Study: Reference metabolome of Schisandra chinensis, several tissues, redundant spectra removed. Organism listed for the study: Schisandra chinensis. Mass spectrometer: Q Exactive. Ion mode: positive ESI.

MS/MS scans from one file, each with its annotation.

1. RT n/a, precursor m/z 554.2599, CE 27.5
High [over 30%]: m/z 167.0703 [C9H11O3+], 137.0597 [C8H9O2+], 203.1066 [C13H15O2+], 357.1696 [C21H25O5+], 181.0858 [C10H13O3+], 221.1172 [C13H17O3+], 375.1807 [C21H27O6+], 251.1276 [C14H19O4+]
Mid [10 to 30%]: m/z 151.0752 [C9H11O2+], 183.0654 [C9H11O4+], 201.0909 [C13H13O2+], 171.0803 [C12H11O+], 195.1018 [C11H15O3+], 151.0390 [C8H7O3+]
Which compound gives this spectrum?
C27H40NO11+; most likely C27H36O11 as [M+NH4]+. No structure assigned. Likely class: Lignan glycosides. (p = 0.99)

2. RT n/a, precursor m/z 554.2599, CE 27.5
High [over 30%]: m/z 167.0703 [C9H11O3+], 203.1066 [C13H15O2+], 137.0598 [C8H9O2+], 181.0858 [C10H13O3+], 357.1691, 221.1171 [C13H17O3+], 251.1276 [C14H19O4+], 171.0803 [C12H11O+], 107.0496 [C7H7O+], 151.0753 [C9H11O2+]
Mid [10 to 30%]: m/z 153.0548 [C8H9O3+], 375.1789, 143.0857 [C11H11+], 151.0394 [C8H7O3+]
Identity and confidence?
C27H40NO11+; most likely C27H36O11 as [M+NH4]+. No structure assigned. (p = 1.00)

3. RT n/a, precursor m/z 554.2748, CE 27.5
High [over 30%]: m/z 105.0339 [C7H5O+]
Mid [10 to 30%]: m/z 491.2070 [C29H31O7+ (loss of C2H9NO)]
Low [up to 10%]: m/z 95.0496 [C6H7O+], 53.0395 [C4H5+], 554.2779 [C31H40NO8+ precursor], 387.1804, 536.5045, 106.0376, 51.0238, 355.1544, 459.1802, 77.0394, 492.2077, 50.0160
What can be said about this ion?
C31H40NO8+; most likely C31H36O8 as [M+NH4]+. No structure assigned. Likely class: Tannins. (p = 0.94)

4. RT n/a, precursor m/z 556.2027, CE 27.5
High [over 30%]: m/z 91.0548 [C7H7+]
Mid [10 to 30%]: m/z 131.0493 [C9H7O+]
Low [up to 10%]: m/z 103.0546 [C8H7+], 137.0597 [C8H9O2+], 85.0291 [C4H5O2+], 97.0289 [C5H5O2+], 163.0750 [C10H11O2+], 335.0950, 73.0291 [C3H5O2+], 69.0344, 57.0343, 245.0812, 92.0581, 133.0498
Best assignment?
C25H34NO13+; most likely C25H30O13 as [M+NH4]+. No structure assigned. (p = 0.95).
Structure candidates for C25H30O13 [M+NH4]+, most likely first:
  O=C(OCc1ccccc1)c1cc(O)ccc1OC1OC(COC2OCC(O)C(O)C2O)C(O)C(O)C1O (in silico) 8%
  O=C(OCc1ccccc1)c1c(O)cccc1OC1OC(COC2OCC(O)C(O)C2O)C(O)C(O)C1O (in silico) 5%
  O=C(OCc1ccccc1)c1ccc(OC2OC(COC3OCC(O)C(O)C3O)C(O)C(O)C2O)cc1O 4%
  something else 83%

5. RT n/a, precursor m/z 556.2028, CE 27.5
High [over 30%]: m/z 91.0548 [C7H7+]
Mid [10 to 30%]: m/z 85.0291 [C4H5O2+], 73.0292 [C3H5O2+], 97.0289 [C5H5O2+], 69.0343 [C4H5O+], 137.0598 [C8H9O2+], 145.0495 [C6H9O4+]
Low [up to 10%]: m/z 133.0497 [C5H9O4+], 57.0345 [C3H5O+], 127.0393 [C6H7O3+], 115.0393 [C5H7O3+], 323.0919, 61.0292 [C2H5O2+], 245.0809 [C14H13O4+]
Identity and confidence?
C25H34NO13+; most likely C25H30O13 as [M+NH4]+. No structure assigned. (p = 0.96).
Structure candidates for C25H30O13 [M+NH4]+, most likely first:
  O=C(OCc1ccccc1)c1cc(O)ccc1OC1OC(COC2OCC(O)C(O)C2O)C(O)C(O)C1O (in silico) 8%
  O=C(OCc1ccccc1)c1c(O)cccc1OC1OC(COC2OCC(O)C(O)C2O)C(O)C(O)C1O (in silico) 5%
  O=C(OCc1ccccc1)c1ccc(OC2OC(COC3OCC(O)C(O)C3O)C(O)C(O)C2O)cc1O 4%
  something else 83%

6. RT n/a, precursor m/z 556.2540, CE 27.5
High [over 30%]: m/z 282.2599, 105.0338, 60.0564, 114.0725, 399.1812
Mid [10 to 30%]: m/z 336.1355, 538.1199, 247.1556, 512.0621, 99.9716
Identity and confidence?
No confident match or formula.

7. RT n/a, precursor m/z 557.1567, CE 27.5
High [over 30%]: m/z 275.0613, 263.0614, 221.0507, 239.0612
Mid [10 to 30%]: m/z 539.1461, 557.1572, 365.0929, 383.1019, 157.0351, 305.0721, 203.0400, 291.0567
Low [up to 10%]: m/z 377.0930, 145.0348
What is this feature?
Not annotated.

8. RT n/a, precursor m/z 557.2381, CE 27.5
High [over 30%]: m/z 131.0493 [C9H7O+], 103.0547 [C8H7+], 163.0754 [C10H11O2+]
Mid [10 to 30%]: m/z 137.0597 [C8H9O2+]
Low [up to 10%]: m/z 557.2418 [C30H37O10+ precursor], 107.0495, 132.0526, 181.0860, 161.0597, 151.0395, 175.0753, 91.0550, 343.1170, 104.0580
Identity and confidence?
Ion formula C30H37O10+; adduct and structure open. (p = 0.97)

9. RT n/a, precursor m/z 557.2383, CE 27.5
High [over 30%]: m/z 137.0597 [C8H9O2+], 131.0492 [C9H7O+], 195.0652 [C10H11O4+], 55.0187 [C3H3O+], 103.0547 [C8H7+], 163.0754 [C10H11O2+]
Mid [10 to 30%]: m/z 151.0390 [C8H7O3+], 177.0547 [C10H9O3+], 123.0443 [C7H7O2+], 95.0496 [C6H7O+], 107.0495 [C7H7O+], 111.0444 [C6H7O2+], 153.0547 [C8H9O3+], 161.0597 [C10H9O2+]
What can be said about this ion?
Ion formula C30H37O10+; adduct and structure open. (p = 0.99)

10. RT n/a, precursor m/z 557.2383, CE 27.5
High [over 30%]: m/z 131.0493 [C9H7O+], 103.0547 [C8H7+], 137.0598 [C8H9O2+], 163.0754 [C10H11O2+]
Low [up to 10%]: m/z 91.0549 [C7H7+], 132.0526, 161.0600, 122.0365, 303.1227, 107.0496, 92.0583, 104.0579, 164.0786, 94.0418
What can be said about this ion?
Ion formula C30H37O10+; adduct and structure open. (p = 0.97)

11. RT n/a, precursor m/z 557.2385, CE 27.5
High [over 30%]: m/z 137.0597 [C8H9O2+], 437.1958 [C26H29O6+], 81.0706 [C6H9+], 419.1852 [C26H27O5+], 479.2066 [C28H31O7+ (loss of C2H6O3)], 145.0648 [C10H9O+], 109.0652 [C7H9O+], 497.2166 [C28H33O8+ (loss of C2H4O2)]
Mid [10 to 30%]: m/z 401.1751, 79.0549 [C6H7+], 235.1120 [C17H15O+], 171.0804 [C12H11O+], 95.0861 [C7H11+], 123.0807 [C8H11O+]
What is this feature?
Ion formula C30H37O10+; adduct and structure open. (p = 1.00)

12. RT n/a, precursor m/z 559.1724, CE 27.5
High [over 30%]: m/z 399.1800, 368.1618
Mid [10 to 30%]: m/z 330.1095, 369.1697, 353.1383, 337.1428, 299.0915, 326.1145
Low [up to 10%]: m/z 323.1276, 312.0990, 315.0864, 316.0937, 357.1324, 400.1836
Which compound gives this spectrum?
Unknown.

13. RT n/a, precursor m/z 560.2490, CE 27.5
High [over 30%]: m/z 525.2120 [C29H33O9+ (loss of H2O + NH3)], 429.1544 [C23H25O8+], 543.2225 [C29H35O10+ (loss of NH3)], 507.2012 [C29H31O8+ (loss of 2 H2O + NH3)]
Mid [10 to 30%]: m/z 497.2177 [C28H33O8+ (loss of CH5NO2)], 121.0287 [C7H5O2+], 479.2075 [C28H31O7+ (loss of CH7NO3)], 481.2225 [C28H33O7+ (loss of CH5NO3)], 526.2179, 560.2489 [C29H38NO10+ precursor], 69.0342 [C4H5O+], 463.2118 [C28H31O6+ (loss of CH7NO4)], 411.1432 [C23H23O7+], 461.1962 [C28H29O6+ (loss of CH9NO4)]
Which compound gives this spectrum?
C29H38NO10+; most likely C29H34O10 as [M+NH4]+. No structure assigned. (p = 0.99)

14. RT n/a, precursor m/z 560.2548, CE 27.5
High [over 30%]: m/z 201.1123 [C10H17O4+], 109.1016 [C8H13+], 165.0912 [C10H13O2+], 137.0962 [C9H13O+], 183.1017 [C10H15O3+], 219.1228 [C10H19O5+], 155.1067 [C9H15O2+]
Mid [10 to 30%]: m/z 81.0706 [C6H9+], 67.0551 [C5H7+]
Low [up to 10%]: m/z 123.0442 [C7H7O2+], 147.0804 [C10H11O+], 85.0292 [C4H5O2+], 125.0598 [C7H9O2+], 95.0861 [C7H11+]
What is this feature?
C22H42NO15+; most likely C22H38O15 as [M+NH4]+. No structure assigned. (p = 0.99)

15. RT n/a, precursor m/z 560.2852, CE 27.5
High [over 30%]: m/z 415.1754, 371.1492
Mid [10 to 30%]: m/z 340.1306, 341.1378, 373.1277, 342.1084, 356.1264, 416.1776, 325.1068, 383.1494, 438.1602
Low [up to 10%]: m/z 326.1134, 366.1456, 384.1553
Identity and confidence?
No confident match or formula.

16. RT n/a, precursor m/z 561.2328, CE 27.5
High [over 30%]: m/z 525.2117 [C29H33O9+ (loss of 2 H2O)], 137.0597 [C8H9O2+], 435.1796 [C26H27O6+], 81.0706 [C6H9+], 173.0962 [C12H13O+], 507.2012 [C29H31O8+ (loss of 3 H2O)]
Mid [10 to 30%]: m/z 159.0805 [C11H11O+], 417.1690 [C26H25O5+], 187.1118 [C13H15O+], 489.1902 [C29H29O7+ (loss of H8O4)], 467.2062 [C27H31O7+ (loss of C2H6O4)], 407.1849 [C25H27O5+], 453.1902 [C26H29O7+], 109.0651 [C7H9O+]
What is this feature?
Ion formula C29H37O11+; adduct and structure open. (p = 1.00)

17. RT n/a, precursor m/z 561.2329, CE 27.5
High [over 30%]: m/z 137.0597 [C8H9O2+], 81.0706 [C6H9+], 525.2117 [C29H33O9+ (loss of 2 H2O)], 501.2119 [C27H33O9+ (loss of C2H4O2)], 543.2217 [C29H35O10+ (loss of H2O)], 467.2066 [C27H31O7+ (loss of C2H6O4)], 109.0651 [C7H9O+], 507.2016 [C29H31O8+ (loss of 3 H2O)], 499.2325 [C28H35O8+ (loss of CH2O3)]
Mid [10 to 30%]: m/z 143.0855 [C11H11+], 497.2160, 421.2023 [C26H29O5+], 451.2105, 159.0804 [C11H11O+]
Identity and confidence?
C29H37O11+; most likely C29H36O11 as [M+H]+. No structure assigned. (p = 0.94)

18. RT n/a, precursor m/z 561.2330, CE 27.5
High [over 30%]: m/z 137.0598 [C8H9O2+], 81.0705 [C6H9+], 525.2115 [C29H33O9+ (loss of 2 H2O)], 507.2010 [C29H31O8+ (loss of 3 H2O)], 497.2166 [C28H33O8+ (loss of CH2O2 + H2O)], 461.1952 [C28H29O6+], 451.2113 [C27H31O6+], 489.1906 [C29H29O7+ (loss of H8O4)], 109.0652 [C7H9O+], 143.0857 [C11H11+]
Mid [10 to 30%]: m/z 421.2012 [C26H29O5+], 129.0700 [C10H9+], 479.2075 [C28H31O7+ (loss of CH6O4)], 79.0549 [C6H7+]
What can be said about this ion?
C29H37O11+; most likely C29H36O11 as [M+H]+. No structure assigned. (p = 0.95)

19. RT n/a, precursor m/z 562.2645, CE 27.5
High [over 30%]: m/z 137.0597 [C8H9O2+], 467.2066 [C27H31O7+ (loss of C2H9NO3)], 81.0705 [C6H9+], 437.1954 [C26H29O6+], 509.2166 [C29H33O8+ (loss of 2 H2O + NH3)], 271.1327 [C17H19O3+], 109.0652 [C7H9O+]
Mid [10 to 30%]: m/z 527.2266, 409.2003, 175.1120 [C12H15O+], 485.2171 [C27H33O8+ (loss of C2H7NO2)], 79.0549 [C6H7+], 419.1832, 253.1220 [C17H17O2+]
Annotation?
C29H40NO10+; most likely C29H36O10 as [M+NH4]+. No structure assigned. (p = 0.98)

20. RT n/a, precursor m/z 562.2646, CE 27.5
High [over 30%]: m/z 485.2168 [C27H33O8+ (loss of C2H7NO2)], 527.2274 [C29H35O9+ (loss of H2O + NH3)], 441.2269 [C26H33O6+]
Mid [10 to 30%]: m/z 439.2112 [C26H31O6+], 471.2008 [C26H31O8+ (loss of C3H9NO2)], 486.2208
Low [up to 10%]: m/z 528.2307, 467.2069 [C27H31O7+ (loss of C2H9NO3)], 187.1116 [C13H15O+], 81.0705 [C6H9+], 161.0961 [C11H13O+], 173.0962 [C12H13O+], 137.0597 [C8H9O2+], 159.1169 [C12H15+]
Which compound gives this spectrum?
C29H40NO10+; most likely C29H36O10 as [M+NH4]+. No structure assigned. (p = 0.98).
Structure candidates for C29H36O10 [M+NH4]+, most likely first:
  Lancifodilactone I, CC1=CC(C2C(C)C(=O)C3(C)CCC45CC67OC(=O)CC6OC(C)(C)C7CC(O)C4C(=O)C(O)(O5)C23)OC1=O 15%
  CC(=O)OC12CC34CCC5(C)C(=O)C(C)C6C7OC(=O)C(C)C7OC(O3)(C(O)C4=CCC1C(C)(C)OC2=O)C65 9%
  CC1C(=O)OC2C1OC13OC4(CCC5(C)C(=O)C(C)C2C51)CC12OC(=O)CC1OC(C)(C)C2CC(O)C4C3=O 4%
  CC1C(=O)OC2C1OC13OC4(CCC5(C)C(=O)C(C)C2C51)CC12OC(=O)CC1(O)OC(C)(C)C2CCC4C3=O 3%
  something else 69%

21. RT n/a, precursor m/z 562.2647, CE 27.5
High [over 30%]: m/z 137.0597 [C8H9O2+], 81.0706 [C6H9+]
Mid [10 to 30%]: m/z 109.0651 [C7H9O+], 437.1958 [C26H29O6+], 79.0549 [C6H7+], 527.2271 [C29H35O9+ (loss of H2O + NH3)], 509.2160, 497.2179 [C28H33O8+ (loss of CH7NO2)], 69.0342 [C4H5O+], 159.0806 [C11H11O+]
Low [up to 10%]: m/z 419.1837, 355.1534, 467.2064 [C27H31O7+ (loss of C2H9NO3)], 491.2068 [C29H31O7+ (loss of H9NO3)]
Annotation?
C29H40NO10+; most likely C29H36O10 as [M+NH4]+. No structure assigned. (p = 0.98)

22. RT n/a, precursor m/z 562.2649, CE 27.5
High [over 30%]: m/z 483.2376 [C28H35O7+ (loss of CH5NO3)], 527.2275 [C29H35O9+ (loss of H2O + NH3)]
Mid [10 to 30%]: m/z 509.2173 [C29H33O8+ (loss of 2 H2O + NH3)], 119.0858 [C9H11+], 501.2484 [C28H37O8+ (loss of CH3NO2)], 484.2402
Low [up to 10%]: m/z 437.2326 [C27H33O5+], 173.0963 [C12H13O+], 528.2299, 439.2490 [C27H35O5+], 145.1011 [C11H13+], 157.1013 [C12H13+], 105.0703 [C8H9+], 91.0549 [C7H7+]
What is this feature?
C29H40NO10+; most likely C29H36O10 as [M+NH4]+. No structure assigned. (p = 0.98)

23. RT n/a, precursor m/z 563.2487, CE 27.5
High [over 30%]: m/z 545.2379 [C29H37O10+ (loss of H2O)], 527.2272 [C29H35O9+ (loss of 2 H2O)], 195.1015 [C11H15O3+], 69.0343 [C4H5O+]
Mid [10 to 30%]: m/z 139.0754 [C8H11O2+], 149.0961 [C10H13O+], 135.0805 [C9H11O+], 509.2164 [C29H33O8+ (loss of 3 H2O)], 121.0651 [C8H9O+], 207.1018 [C12H15O3+], 91.0548 [C7H7+], 105.0703 [C8H9+], 499.2328 [C28H35O8+ (loss of CH2O2 + H2O)], 143.0855 [C11H11+]
Annotation?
Ion formula C29H39O11+; adduct and structure open. (p = 1.00)

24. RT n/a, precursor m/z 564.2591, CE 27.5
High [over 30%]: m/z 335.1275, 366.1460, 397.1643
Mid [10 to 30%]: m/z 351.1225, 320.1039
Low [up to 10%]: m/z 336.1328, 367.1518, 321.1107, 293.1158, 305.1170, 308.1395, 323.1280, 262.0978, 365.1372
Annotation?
Not annotated.

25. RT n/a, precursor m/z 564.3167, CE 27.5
High [over 30%]: m/z 105.0703 [C8H9+], 119.0858 [C9H11+], 81.0706 [C6H9+], 93.0705 [C7H9+], 91.0547 [C7H7+], 157.1013 [C12H13+], 145.1012 [C11H13+], 109.1016 [C8H13+], 67.0551 [C5H7+], 107.0860 [C8H11+], 79.0550 [C6H7+], 169.1010 [C13H13+], 171.1171 [C13H15+], 131.0859 [C10H11+]
Identity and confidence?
C30H46NO9+; most likely C30H42O9 as [M+NH4]+. No structure assigned. (p = 0.95)

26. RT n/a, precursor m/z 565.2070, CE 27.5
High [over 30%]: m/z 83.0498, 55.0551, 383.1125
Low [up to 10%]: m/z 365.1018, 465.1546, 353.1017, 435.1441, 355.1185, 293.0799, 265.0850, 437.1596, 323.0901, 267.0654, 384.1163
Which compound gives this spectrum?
Unassigned.

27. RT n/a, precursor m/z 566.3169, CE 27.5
High [over 30%]: m/z 237.1849 [C15H25O2+], 151.1118 [C10H15O+]
Mid [10 to 30%]: m/z 127.1119 [C8H15O+], 71.0499 [C4H7O+], 81.0705 [C6H9+], 255.1955 [C15H27O3+], 107.0860 [C8H11+], 133.1012 [C10H13+], 177.1640 [C13H21+], 155.1066 [C9H15O2+], 69.0343 [C4H5O+], 109.1016 [C8H13+], 219.1747 [C15H23O+], 93.0704 [C7H9+]
What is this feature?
C26H48NO12+; most likely C26H44O12 as [M+NH4]+. No structure assigned. (p = 0.99)

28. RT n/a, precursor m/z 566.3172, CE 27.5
High [over 30%]: m/z 219.1745 [C15H23O+], 133.1014 [C10H13+], 167.1432 [C11H19O+], 143.1068 [C8H15O2+], 105.0703 [C8H9+], 85.0291 [C4H5O2+], 71.0499 [C4H7O+], 81.0706 [C6H9+], 107.0860 [C8H11+], 201.1641 [C15H21+]
Mid [10 to 30%]: m/z 125.0965 [C8H13O+], 95.0862 [C7H11+], 97.0290 [C5H5O2+], 93.0706 [C7H9+]
What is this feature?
C26H48NO12+; most likely C26H44O12 as [M+NH4]+. No structure assigned. (p = 0.98)

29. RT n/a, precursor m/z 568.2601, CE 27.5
High [over 30%]: m/z 163.1119 [C11H15O+], 227.1278 [C12H19O4+], 107.0859 [C8H11+], 105.0703 [C8H9+], 209.1172 [C12H17O3+], 191.1068 [C12H15O2+], 181.1224 [C11H17O2+], 145.1012 [C11H13+], 121.1015 [C9H13+]
Mid [10 to 30%]: m/z 93.0704 [C7H9+], 85.0291 [C4H5O2+], 119.0859 [C9H11+], 135.1169 [C10H15+], 99.0446 [C5H7O2+]
What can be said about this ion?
C24H42NO14+; most likely C24H38O14 as [M+NH4]+. No structure assigned. (p = 0.97)

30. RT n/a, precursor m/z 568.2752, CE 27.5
High [over 30%]: m/z 387.1801 [C22H27O6+], 355.1538
Mid [10 to 30%]: m/z 69.0343 [C4H5O+], 75.0449 [C3H7O2+], 184.0732 [C9H12O4+•], 533.2375 [C28H37O10+ (loss of H2O + NH3)], 139.0753 [C8H11O2+], 497.2159, 323.1265
Low [up to 10%]: m/z 57.0343 [C3H5O+], 437.1956 [C26H29O6+], 137.0596 [C8H9O2+], 550.2100, 295.1325 [C19H19O3+]
Which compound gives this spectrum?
C28H42NO11+; most likely C28H38O11 as [M+NH4]+. No structure assigned. (p = 0.98)
